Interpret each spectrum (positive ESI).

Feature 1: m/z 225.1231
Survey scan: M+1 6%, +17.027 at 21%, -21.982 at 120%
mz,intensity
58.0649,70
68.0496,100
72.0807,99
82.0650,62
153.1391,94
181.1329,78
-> The ion is C11H17N2O3+. Retention 1118 s. Energy setting: 50.
Assigned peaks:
- 58.0649 = C3H8N+
- 68.0496 = C4H6N+
- 72.0807 = C4H10N+
- 82.0650 = C5H8N+
- 153.1391 = C9H17N2+ (C2O3 lost)
- 181.1329 = C10H17N2O+ (CO2 lost)

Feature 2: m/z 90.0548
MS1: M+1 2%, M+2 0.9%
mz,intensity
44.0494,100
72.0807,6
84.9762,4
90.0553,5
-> The ion is C3H8NO2+. Retention 1119 s. Energy setting: 50.
Assigned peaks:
- 44.0494 = C2H6N+ (CH2O2 lost)
- 90.0553 = C3H8NO2+ precursor
Structure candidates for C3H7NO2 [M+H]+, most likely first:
- Alanine, CC(N)C(=O)O: 5%
- Sarcosine, CNCC(=O)O: 4%
- beta-Alanine, NCCC(=O)O: 3%
- not listed: 88%

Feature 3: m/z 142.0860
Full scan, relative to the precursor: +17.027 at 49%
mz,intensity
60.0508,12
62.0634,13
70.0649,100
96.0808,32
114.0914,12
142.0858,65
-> The ion is C7H12NO2+. Retention 1119 s. Energy setting: 50.
Assigned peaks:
- 70.0649 = C4H8N+ (C3H4O2 lost)
- 96.0808 = C6H10N+ (CH2O2 lost)
- 114.0914 = C6H12NO+ (CO lost)
- 142.0858 = C7H12NO2+ precursor
Structure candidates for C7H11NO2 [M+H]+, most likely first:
- CC1OC(=O)C2CCCN12: 18%
- not listed: 82%

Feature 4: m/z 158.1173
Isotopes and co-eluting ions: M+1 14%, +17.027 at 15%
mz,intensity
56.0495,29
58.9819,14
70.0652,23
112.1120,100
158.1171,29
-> Likely formula C8H15NO2 ([M+H]+, ion C8H16NO2+). Retention 1118 s. Energy setting: 50.
Assigned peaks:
- 56.0495 = C3H6N+
- 70.0652 = C4H8N+ (C4H8O2 lost)
- 112.1120 = C7H14N+ (CH2O2 lost)
- 158.1171 = C8H16NO2+ precursor

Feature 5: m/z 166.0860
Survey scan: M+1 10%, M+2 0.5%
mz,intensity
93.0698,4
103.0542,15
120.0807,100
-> [M+H]+ of Phenylalanine (C9H11NO2); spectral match. C(c1ccccc1)C(N)C(=O)O. Retention 1119 s. Energy setting: 50.
Assigned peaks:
- 93.0698 = C7H9+ (C2H3NO2 lost)
- 103.0542 = C8H7+ (CH5NO2 lost)
- 120.0807 = C8H10N+ (CH2O2 lost)

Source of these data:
Organism or sample type: Escherichia coli
MS platform: Thermo Orbitrap Exploris 240
Sample metadata: material: culture supernatant; treatment: untreated growth control; strain: clinical isolate; time: 2 h; timepoint: 2h; sample source: E coli bacteria medium supernatant
Data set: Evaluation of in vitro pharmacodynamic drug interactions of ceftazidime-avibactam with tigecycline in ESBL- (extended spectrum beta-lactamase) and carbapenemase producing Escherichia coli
